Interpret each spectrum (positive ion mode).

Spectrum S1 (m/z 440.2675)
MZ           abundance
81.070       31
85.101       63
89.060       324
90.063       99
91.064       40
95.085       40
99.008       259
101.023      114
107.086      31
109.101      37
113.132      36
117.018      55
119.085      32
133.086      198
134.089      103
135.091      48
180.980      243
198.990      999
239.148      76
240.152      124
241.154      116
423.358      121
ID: C20H42NO7S+; most likely C20H38O7S as [M+NH4]+. No structure assigned. (p = 0.94). Retention 11.0 min.
Fragment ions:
  85.101 = C6H13+
  89.060 = C4H9O2+
  95.085 = C7H11+
  99.008 = C4H3O3+
  101.023 = C4H5O3+
  117.018 = C4H5O4+
  133.086 = C6H13O3+
  180.980 = C4H5O6S+
  198.990 = C4H7O7S+
  239.148 = C10H23O6+
Ranked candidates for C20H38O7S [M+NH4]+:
  0.07 Docusate, CCCCC(CC)COC(=O)CC(C(=O)OCC(CC)CCCC)S(=O)(=O)O
  0.03 4-(5,8-diethyldodecan-6-yloxy)-4-oxo-3-sulfobutanoic acid, CCCCC(CC)CC(OC(=O)C(CC(=O)O)S(=O)(=O)O)C(CC)CCCC
  0.03 CCCCCC(C)(C)OC(=O)CC(C(=O)OC(C)(C)CCCCC)S(=O)(=O)O
  0.87 none of these

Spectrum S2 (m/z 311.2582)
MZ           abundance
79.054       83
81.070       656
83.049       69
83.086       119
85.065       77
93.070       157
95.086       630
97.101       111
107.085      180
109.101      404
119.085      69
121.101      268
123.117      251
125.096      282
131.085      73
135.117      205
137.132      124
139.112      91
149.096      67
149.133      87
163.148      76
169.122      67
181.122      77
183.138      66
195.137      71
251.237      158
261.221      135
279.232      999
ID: Level 3: related to FA 18:2;O, with +CH2 (+14.0157 Da). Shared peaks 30, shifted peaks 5. So [M+H]+ of C19H34O3. Most simply one more CH2 (methylated form or homolog), position undetermined. The formula is firmer than the structure. Retention 11.1 min.
Fragment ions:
  79.054 = C6H7+
  81.070 = C6H9+
  83.086 = C6H11+
  93.070 = C7H9+
  95.086 = C7H11+
  97.101 = C7H13+
  107.085 = C8H11+
  109.101 = C8H13+
  119.085 = C9H11+
  123.117 = C9H15+
  125.096 = C8H13O+
  131.085 = C10H11+
  135.117 = C10H15+
  137.132 = C10H17+
  139.112 = C9H15O+
  149.133 = C11H17+
  163.148 = C12H19+
  195.137 = C12H19O2+
  251.237 = C17H31O+
  261.221 = C18H29O+
  279.232 = C18H31O2+

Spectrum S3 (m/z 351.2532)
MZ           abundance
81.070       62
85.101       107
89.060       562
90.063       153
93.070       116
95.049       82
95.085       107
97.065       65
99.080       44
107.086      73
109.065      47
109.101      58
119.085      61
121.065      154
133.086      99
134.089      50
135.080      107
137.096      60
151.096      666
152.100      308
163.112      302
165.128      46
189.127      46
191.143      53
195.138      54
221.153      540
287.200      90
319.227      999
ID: C21H35O4+; most likely C21H34O4 as [M+H]+. No structure assigned. (p = 0.95). Retention 11.0 min.
Fragment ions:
  81.070 = C6H9+
  85.101 = C6H13+
  93.070 = C7H9+
  95.049 = C6H7O+
  95.085 = C7H11+
  97.065 = C6H9O+
  99.080 = C6H11O+
  107.086 = C8H11+
  109.065 = C7H9O+
  109.101 = C8H13+
  119.085 = C9H11+
  121.065 = C8H9O+
  135.080 = C9H11O+
  137.096 = C9H13O+
  151.096 = C6H15O4+
  163.112 = C11H15O+
  165.128 = C11H17O+
  189.127 = C13H17O+
  191.143 = C13H19O+
  195.138 = C12H19O2+
  221.153 = C14H21O2+
  287.200 = C19H27O2+
  319.227 = C20H31O3+

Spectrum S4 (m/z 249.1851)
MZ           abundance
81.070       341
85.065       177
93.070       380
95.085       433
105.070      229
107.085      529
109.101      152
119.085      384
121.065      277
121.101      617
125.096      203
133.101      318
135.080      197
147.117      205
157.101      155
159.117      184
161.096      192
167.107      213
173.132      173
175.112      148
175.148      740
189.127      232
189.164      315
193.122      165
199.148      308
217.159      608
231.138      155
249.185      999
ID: Composition C16H25O2+; not identified further. (p = 1.00). Retention 10.2 min.
Fragment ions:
  81.070 = C6H9+
  85.065 = C5H9O+
  93.070 = C7H9+
  95.085 = C7H11+
  105.070 = C8H9+
  107.085 = C8H11+
  109.101 = C8H13+
  119.085 = C9H11+
  121.065 = C8H9O+
  125.096 = C8H13O+
  133.101 = C10H13+
  135.080 = C9H11O+
  147.117 = C11H15+
  159.117 = C12H15+
  161.096 = C11H13O+
  167.107 = C10H15O2+
  173.132 = C13H17+
  175.112 = C12H15O+
  175.148 = C13H19+
  189.127 = C13H17O+
  189.164 = C14H21+
  193.122 = C12H17O2+
  199.148 = C15H19+
  217.159 = C15H21O+
  249.185 = precursor

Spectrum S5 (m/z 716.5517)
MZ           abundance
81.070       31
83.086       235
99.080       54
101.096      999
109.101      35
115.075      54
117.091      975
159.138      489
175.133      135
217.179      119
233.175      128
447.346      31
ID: C36H78NO12+; most likely C36H74O12 as [M+NH4]+. No structure assigned. Class: Organooxygen compounds. (p = 0.96). Retention 10.8 min.
Fragment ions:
  83.086 = C6H11+
  99.080 = C6H11O+
  101.096 = C6H13O+
  115.075 = C6H11O2+
  117.091 = C6H13O2+
  159.138 = C9H19O2+
  175.133 = C9H19O3+
  217.179 = C12H25O3+
  233.175 = C12H25O4+
Ranked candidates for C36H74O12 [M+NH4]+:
  0.10 CC(O)COC(C)COC(C)COC(C)COC(C)COC(C)COC(C)COC(C)COC(C)COC(C)COC(C)COC(C)C (in silico)
  0.90 none of these

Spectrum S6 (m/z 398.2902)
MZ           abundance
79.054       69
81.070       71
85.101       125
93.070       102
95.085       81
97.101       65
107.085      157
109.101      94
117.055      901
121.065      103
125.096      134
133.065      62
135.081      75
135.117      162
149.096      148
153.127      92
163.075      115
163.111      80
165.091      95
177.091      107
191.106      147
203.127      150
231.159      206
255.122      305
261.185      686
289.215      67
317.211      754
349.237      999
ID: C22H40NO5+; most likely C22H36O5 as [M+NH4]+. No structure assigned. (p = 0.94). Retention 11.0 min.
Fragment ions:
  79.054 = C6H7+
  81.070 = C6H9+
  85.101 = C6H13+
  93.070 = C7H9+
  95.085 = C7H11+
  97.101 = C7H13+
  107.085 = C8H11+
  109.101 = C8H13+
  117.055 = C5H9O3+
  121.065 = C8H9O+
  125.096 = C8H13O+
  133.065 = C9H9O+
  135.081 = C9H11O+
  135.117 = C10H15+
  149.096 = C10H13O+
  153.127 = C10H17O+
  163.075 = C10H11O2+
  163.111 = C11H15O+
  165.091 = C10H13O2+
  177.091 = C11H13O2+
  191.106 = C12H15O2+
  203.127 = C10H19O4+
  231.159 = C12H23O4+
  255.122 = C13H19O5+
  317.211 = C20H29O3+
  349.237 = C21H33O4+

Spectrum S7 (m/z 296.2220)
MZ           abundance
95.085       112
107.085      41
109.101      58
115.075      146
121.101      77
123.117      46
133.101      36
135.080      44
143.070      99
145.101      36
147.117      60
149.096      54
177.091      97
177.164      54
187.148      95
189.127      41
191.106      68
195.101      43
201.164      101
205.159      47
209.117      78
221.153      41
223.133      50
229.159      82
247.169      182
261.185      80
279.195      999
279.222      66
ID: Composition C17H30NO3+; not identified further. (p = 1.00). Retention 10.6 min.
Fragment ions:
  95.085 = C7H11+
  107.085 = C8H11+
  109.101 = C8H13+
  115.075 = C6H11O2+
  123.117 = C9H15+
  135.080 = C9H11O+
  143.070 = C7H11O3+
  147.117 = C11H15+
  149.096 = C10H13O+
  177.164 = C13H21+
  187.148 = C14H19+
  195.101 = C11H15O3+
  201.164 = C15H21+
  205.159 = C14H21O+
  209.117 = C12H17O3+
  221.153 = C14H21O2+
  223.133 = C13H19O3+
  229.159 = C16H21O+
  247.169 = C16H23O2+
  261.185 = C17H25O2+
  279.195 = C17H27O3+

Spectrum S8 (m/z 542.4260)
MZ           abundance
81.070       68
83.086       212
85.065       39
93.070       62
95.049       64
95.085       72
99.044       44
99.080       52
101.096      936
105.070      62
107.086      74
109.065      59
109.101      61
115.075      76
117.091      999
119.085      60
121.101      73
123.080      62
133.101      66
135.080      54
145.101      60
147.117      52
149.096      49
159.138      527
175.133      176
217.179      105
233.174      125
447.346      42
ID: C27H60NO9+; most likely C27H56O9 as [M+NH4]+. No structure assigned. (p = 0.95). Retention 10.1 min.
Fragment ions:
  81.070 = C6H9+
  83.086 = C6H11+
  93.070 = C7H9+
  95.049 = C6H7O+
  95.085 = C7H11+
  99.044 = C5H7O2+
  99.080 = C6H11O+
  101.096 = C6H13O+
  105.070 = C8H9+
  107.086 = C8H11+
  109.065 = C7H9O+
  109.101 = C8H13+
  115.075 = C6H11O2+
  117.091 = C6H13O2+
  119.085 = C9H11+
  123.080 = C8H11O+
  133.101 = C10H13+
  135.080 = C9H11O+
  145.101 = C11H13+
  147.117 = C11H15+
  149.096 = C10H13O+
  159.138 = C9H19O2+
  175.133 = C9H19O3+
  217.179 = C12H25O3+
  233.174 = C12H25O4+
Ranked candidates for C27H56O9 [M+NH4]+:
  0.17 CCCOC(C)COC(C)COC(C)COC(C)COC(C)COC(C)COC(C)COC(C)CO
  0.10 CC(O)COC(C)COC(C)COC(C)COC(C)COC(C)COC(C)COC(C)COC(C)C (in silico)
  0.73 none of these

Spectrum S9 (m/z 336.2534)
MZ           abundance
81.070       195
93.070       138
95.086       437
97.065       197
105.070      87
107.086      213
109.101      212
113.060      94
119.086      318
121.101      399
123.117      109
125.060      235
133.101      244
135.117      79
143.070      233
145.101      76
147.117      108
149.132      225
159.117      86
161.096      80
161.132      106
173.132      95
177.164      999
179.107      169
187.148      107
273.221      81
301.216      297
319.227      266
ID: Composition C20H34NO3+; not identified further. (p = 1.00). Retention 10.5 min.
Fragment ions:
  81.070 = C6H9+
  93.070 = C7H9+
  95.086 = C7H11+
  97.065 = C6H9O+
  105.070 = C8H9+
  107.086 = C8H11+
  109.101 = C8H13+
  113.060 = C6H9O2+
  119.086 = C9H11+
  123.117 = C9H15+
  125.060 = C7H9O2+
  133.101 = C10H13+
  135.117 = C10H15+
  143.070 = C7H11O3+
  145.101 = C11H13+
  147.117 = C11H15+
  149.132 = C11H17+
  159.117 = C12H15+
  161.096 = C11H13O+
  161.132 = C12H17+
  173.132 = C13H17+
  177.164 = C13H21+
  179.107 = C11H15O2+
  187.148 = C14H19+
  273.221 = C19H29O+
  301.216 = C20H29O2+
  319.227 = C20H31O3+

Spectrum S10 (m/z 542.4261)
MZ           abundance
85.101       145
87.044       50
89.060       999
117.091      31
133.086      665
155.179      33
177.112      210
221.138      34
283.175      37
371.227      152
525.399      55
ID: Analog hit: Polidocanol | CCCCCCCCCCCCOCCOCCOCCOCCOCCOCCOCCOCCOCCO | [M+NH4]+ | delta -58.0419 | -C3H6O. 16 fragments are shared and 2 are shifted. Formula C27H56O9, [M+NH4]+. The formula is firmer than the structure. Retention 10.6 min.
Fragment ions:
  85.101 = C6H13+
  87.044 = C4H7O2+
  89.060 = C4H9O2+
  117.091 = C6H13O2+
  133.086 = C6H13O3+
  155.179 = C11H23+
  177.112 = C8H17O4+
  221.138 = C10H21O5+
  283.175 = C12H27O7+
  371.227 = C16H35O9+
  525.399 = C27H57O9+

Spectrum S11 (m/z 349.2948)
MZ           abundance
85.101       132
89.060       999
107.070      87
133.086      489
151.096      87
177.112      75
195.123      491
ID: C19H41O5+; most likely C19H40O5 as [M+H]+. No structure assigned. (p = 0.99). Retention 10.6 min.
Fragment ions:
  85.101 = C6H13+
  107.070 = C4H11O3+
  151.096 = C6H15O4+
  195.123 = C8H19O5+
Ranked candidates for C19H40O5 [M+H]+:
  0.43 2-[2-[2-(2-undecoxyethoxy)ethoxy]ethoxy]ethanol, CCCCCCCCCCCOCCOCCOCCOCCO
  0.06 2-[2-[2-[2-(3-methyldecoxy)ethoxy]ethoxy]ethoxy]ethanol, CCCCCCCC(C)CCOCCOCCOCCOCCO
  0.05 2-[2-[2-[2-(2-methyldecoxy)ethoxy]ethoxy]ethoxy]ethanol, CCCCCCCCC(C)COCCOCCOCCOCCO
  0.04 2-[2-[2-[2-(9-methyldecoxy)ethoxy]ethoxy]ethoxy]ethanol, CC(C)CCCCCCCCOCCOCCOCCOCCO
  0.03 2-[2-[2-[2-(4-methyldecoxy)ethoxy]ethoxy]ethoxy]ethanol, CCCCCCC(C)CCCOCCOCCOCCOCCO
  0.39 none of these

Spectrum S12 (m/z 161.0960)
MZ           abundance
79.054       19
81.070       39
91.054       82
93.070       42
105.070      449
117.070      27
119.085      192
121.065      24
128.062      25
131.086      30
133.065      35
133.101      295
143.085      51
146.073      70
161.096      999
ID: Composition C11H13O+; not identified further. (p = 1.00). Retention 10.4 min.
Fragment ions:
  79.054 = C6H7+
  81.070 = C6H9+
  91.054 = C7H7+
  93.070 = C7H9+
  105.070 = C8H9+
  117.070 = C9H9+
  119.085 = C9H11+
  121.065 = C8H9O+
  131.086 = C10H11+
  133.065 = C9H9O+
  133.101 = C10H13+
  143.085 = C11H11+
  146.073 = C10H10O+•
  161.096 = precursor

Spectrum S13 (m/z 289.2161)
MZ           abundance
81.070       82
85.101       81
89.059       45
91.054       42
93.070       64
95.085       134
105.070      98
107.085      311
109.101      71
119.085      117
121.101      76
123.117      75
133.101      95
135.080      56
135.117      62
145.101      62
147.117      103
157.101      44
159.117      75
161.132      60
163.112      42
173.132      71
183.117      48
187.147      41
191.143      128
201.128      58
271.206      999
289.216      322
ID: Composition C19H29O2+; not identified further. (p = 1.00). Retention 11.0 min.
Fragment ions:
  81.070 = C6H9+
  85.101 = C6H13+
  91.054 = C7H7+
  93.070 = C7H9+
  95.085 = C7H11+
  105.070 = C8H9+
  107.085 = C8H11+
  109.101 = C8H13+
  119.085 = C9H11+
  123.117 = C9H15+
  133.101 = C10H13+
  135.080 = C9H11O+
  135.117 = C10H15+
  145.101 = C11H13+
  147.117 = C11H15+
  157.101 = C12H13+
  159.117 = C12H15+
  161.132 = C12H17+
  163.112 = C11H15O+
  173.132 = C13H17+
  187.147 = C14H19+
  191.143 = C13H19O+
  201.128 = C14H17O+
  271.206 = C19H27O+
  289.216 = precursor

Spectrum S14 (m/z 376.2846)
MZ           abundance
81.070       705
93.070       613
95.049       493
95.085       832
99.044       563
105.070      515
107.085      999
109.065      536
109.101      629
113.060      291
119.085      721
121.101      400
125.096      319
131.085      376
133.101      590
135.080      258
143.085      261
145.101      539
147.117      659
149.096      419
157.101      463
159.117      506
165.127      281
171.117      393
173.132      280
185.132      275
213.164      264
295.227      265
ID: Level 3: related to the [M+NH4]+ ion of 7-ethenyl-1,4a,7-trimethyl-3,4,4b,5,6,9,10,10a-octahydro-2H-phenanthrene-1-carboxylic acid, C=CC1(C)C=C2CCC3C(C)(C(=O)O)CCCC3(C)C2CC1, with +C3H4O (+56.0262 Da). 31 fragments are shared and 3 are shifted. Ion C23H38NO3+, neutral C23H34O3. The formula is firmer than the structure. Retention 10.8 min.
Fragment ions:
  81.070 = C6H9+
  93.070 = C7H9+
  95.049 = C6H7O+
  95.085 = C7H11+
  105.070 = C8H9+
  107.085 = C8H11+
  109.065 = C7H9O+
  109.101 = C8H13+
  119.085 = C9H11+
  125.096 = C8H13O+
  131.085 = C10H11+
  133.101 = C10H13+
  135.080 = C9H11O+
  143.085 = C11H11+
  145.101 = C11H13+
  147.117 = C11H15+
  149.096 = C10H13O+
  157.101 = C12H13+
  159.117 = C12H15+
  165.127 = C11H17O+
  171.117 = C13H15+
  173.132 = C13H17+
  185.132 = C14H17+
  213.164 = C16H21+

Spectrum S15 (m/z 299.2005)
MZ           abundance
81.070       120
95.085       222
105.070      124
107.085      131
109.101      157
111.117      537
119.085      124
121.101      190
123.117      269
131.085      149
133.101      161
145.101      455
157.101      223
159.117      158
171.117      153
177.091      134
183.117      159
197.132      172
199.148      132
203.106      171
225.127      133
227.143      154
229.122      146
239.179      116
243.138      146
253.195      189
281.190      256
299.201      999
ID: Composition C20H27O2+; not identified further. (p = 1.00). Retention 10.9 min.
Fragment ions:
  81.070 = C6H9+
  95.085 = C7H11+
  105.070 = C8H9+
  107.085 = C8H11+
  109.101 = C8H13+
  111.117 = C8H15+
  119.085 = C9H11+
  123.117 = C9H15+
  131.085 = C10H11+
  133.101 = C10H13+
  145.101 = C11H13+
  157.101 = C12H13+
  159.117 = C12H15+
  171.117 = C13H15+
  177.091 = C11H13O2+
  183.117 = C14H15+
  197.132 = C15H17+
  199.148 = C15H19+
  203.106 = C13H15O2+
  225.127 = C16H17O+
  227.143 = C16H19O+
  229.122 = C15H17O2+
  239.179 = C18H23+
  243.138 = C16H19O2+
  253.195 = C19H25+
  281.190 = C20H25O+
  299.201 = precursor
Ranked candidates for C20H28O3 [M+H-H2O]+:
  0.39 5,6-epoxyretinoate, CC(C=CC12OC1(C)CCCC2(C)C)=CC=CC(C)=CC(=O)O
  0.15 hydroxyretinoate, CC(C=CC1=C(C)C(O)CCC1(C)C)=CC=CC(C)=CC(=O)O
  0.14 CC(C=CC=C(C)C1C=C2C(C)(C)CCCC2(C)O1)=CC(=O)O
  0.13 CC(C#CC1(O)C(C)CCCC1(C)C)=CC=CC(C)=CC(=O)O
  0.06 18-hydroxyretinoate, CC(C=CC1=C(CO)CCCC1(C)C)=CC=CC(C)=CC(=O)O
  0.13 none of these

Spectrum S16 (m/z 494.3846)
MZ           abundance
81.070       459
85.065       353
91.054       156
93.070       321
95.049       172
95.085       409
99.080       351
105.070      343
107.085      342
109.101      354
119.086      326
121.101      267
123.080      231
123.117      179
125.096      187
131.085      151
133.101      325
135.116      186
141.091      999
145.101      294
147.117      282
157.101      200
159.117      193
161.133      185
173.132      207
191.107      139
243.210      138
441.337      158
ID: Composition C29H52NO5+; not identified further. (p = 1.00). Retention 11.1 min.
Fragment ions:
  81.070 = C6H9+
  85.065 = C5H9O+
  91.054 = C7H7+
  93.070 = C7H9+
  95.049 = C6H7O+
  95.085 = C7H11+
  99.080 = C6H11O+
  105.070 = C8H9+
  107.085 = C8H11+
  109.101 = C8H13+
  119.086 = C9H11+
  123.080 = C8H11O+
  123.117 = C9H15+
  125.096 = C8H13O+
  131.085 = C10H11+
  133.101 = C10H13+
  135.116 = C10H15+
  141.091 = C8H13O2+
  145.101 = C11H13+
  147.117 = C11H15+
  157.101 = C12H13+
  159.117 = C12H15+
  161.133 = C12H17+
  173.132 = C13H17+
  191.107 = C12H15O2+
  243.210 = C18H27+
  441.337 = C29H45O3+

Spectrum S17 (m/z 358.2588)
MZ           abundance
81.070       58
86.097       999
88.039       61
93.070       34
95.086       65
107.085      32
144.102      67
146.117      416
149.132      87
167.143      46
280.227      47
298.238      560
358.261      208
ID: C19H36NO5+; most likely C19H35NO5 as [M+H]+. No structure assigned. (p = 0.86). Retention 10.3 min.
Fragment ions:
  81.070 = C6H9+
  86.097 = C5H12N+
  88.039 = C3H6NO2+
  95.086 = C7H11+
  144.102 = C7H14NO2+
  146.117 = C7H16NO2+
  149.132 = C11H17+
  167.143 = C11H19O+
  280.227 = C17H30NO2+
  298.238 = C17H32NO3+
  358.261 = precursor

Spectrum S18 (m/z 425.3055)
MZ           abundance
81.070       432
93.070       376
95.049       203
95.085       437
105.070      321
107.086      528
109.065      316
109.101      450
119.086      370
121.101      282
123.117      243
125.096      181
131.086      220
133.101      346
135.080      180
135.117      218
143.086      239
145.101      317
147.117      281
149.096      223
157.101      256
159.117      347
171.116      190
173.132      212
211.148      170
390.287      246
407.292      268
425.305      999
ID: Composition C28H41O3+; not identified further. (p = 1.00). Retention 11.2 min.
Fragment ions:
  81.070 = C6H9+
  93.070 = C7H9+
  95.049 = C6H7O+
  95.085 = C7H11+
  105.070 = C8H9+
  107.086 = C8H11+
  109.065 = C7H9O+
  109.101 = C8H13+
  119.086 = C9H11+
  123.117 = C9H15+
  125.096 = C8H13O+
  131.086 = C10H11+
  133.101 = C10H13+
  135.080 = C9H11O+
  135.117 = C10H15+
  143.086 = C11H11+
  145.101 = C11H13+
  147.117 = C11H15+
  149.096 = C10H13O+
  157.101 = C12H13+
  159.117 = C12H15+
  171.116 = C13H15+
  173.132 = C13H17+
  211.148 = C16H19+
  425.305 = precursor

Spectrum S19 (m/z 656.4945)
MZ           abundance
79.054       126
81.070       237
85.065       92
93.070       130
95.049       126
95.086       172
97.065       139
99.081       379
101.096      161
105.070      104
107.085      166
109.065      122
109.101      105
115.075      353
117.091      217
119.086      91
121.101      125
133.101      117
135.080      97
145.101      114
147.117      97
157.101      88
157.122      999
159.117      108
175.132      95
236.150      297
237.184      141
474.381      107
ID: Composition C33H70NO11+; not identified further. (p = 0.93). Retention 10.5 min.
Fragment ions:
  79.054 = C6H7+
  81.070 = C6H9+
  85.065 = C5H9O+
  93.070 = C7H9+
  95.049 = C6H7O+
  95.086 = C7H11+
  97.065 = C6H9O+
  99.081 = C6H11O+
  101.096 = C6H13O+
  105.070 = C8H9+
  107.085 = C8H11+
  109.065 = C7H9O+
  109.101 = C8H13+
  115.075 = C6H11O2+
  117.091 = C6H13O2+
  119.086 = C9H11+
  133.101 = C10H13+
  135.080 = C9H11O+
  145.101 = C11H13+
  147.117 = C11H15+
  157.101 = C12H13+
  157.122 = C9H17O2+
  159.117 = C12H15+
  175.132 = C9H19O3+
  236.150 = C10H22NO5+
  237.184 = C15H25O2+

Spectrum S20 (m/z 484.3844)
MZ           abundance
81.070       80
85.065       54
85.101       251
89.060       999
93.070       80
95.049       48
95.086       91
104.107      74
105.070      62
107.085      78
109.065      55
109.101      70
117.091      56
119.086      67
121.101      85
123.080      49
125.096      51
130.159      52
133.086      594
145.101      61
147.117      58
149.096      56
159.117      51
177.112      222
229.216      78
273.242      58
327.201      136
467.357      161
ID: C24H54NO8+; most likely C24H50O8 as [M+NH4]+. No structure assigned. (p = 0.97). Retention 10.4 min.
Fragment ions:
  81.070 = C6H9+
  85.065 = C5H9O+
  85.101 = C6H13+
  89.060 = C4H9O2+
  93.070 = C7H9+
  95.049 = C6H7O+
  95.086 = C7H11+
  105.070 = C8H9+
  107.085 = C8H11+
  109.065 = C7H9O+
  109.101 = C8H13+
  117.091 = C6H13O2+
  119.086 = C9H11+
  123.080 = C8H11O+
  125.096 = C8H13O+
  133.086 = C6H13O3+
  145.101 = C11H13+
  147.117 = C11H15+
  149.096 = C10H13O+
  159.117 = C12H15+
  177.112 = C8H17O4+
  229.216 = C14H29O2+
  327.201 = C14H31O8+
  467.357 = C24H51O8+
Ranked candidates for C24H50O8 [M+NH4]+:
  0.50 CCCCCCCCCCOCCOCCOCCOCCOCCOCCOCCO
  0.50 none of these

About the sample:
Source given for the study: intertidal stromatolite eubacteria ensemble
MS platform: Q Exactive
Method: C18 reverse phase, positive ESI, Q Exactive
Setting: stromatolite barrage pool
Material: pool water (dissolved organic matter)
Extract: methanol (100%)
Site: S10
Project: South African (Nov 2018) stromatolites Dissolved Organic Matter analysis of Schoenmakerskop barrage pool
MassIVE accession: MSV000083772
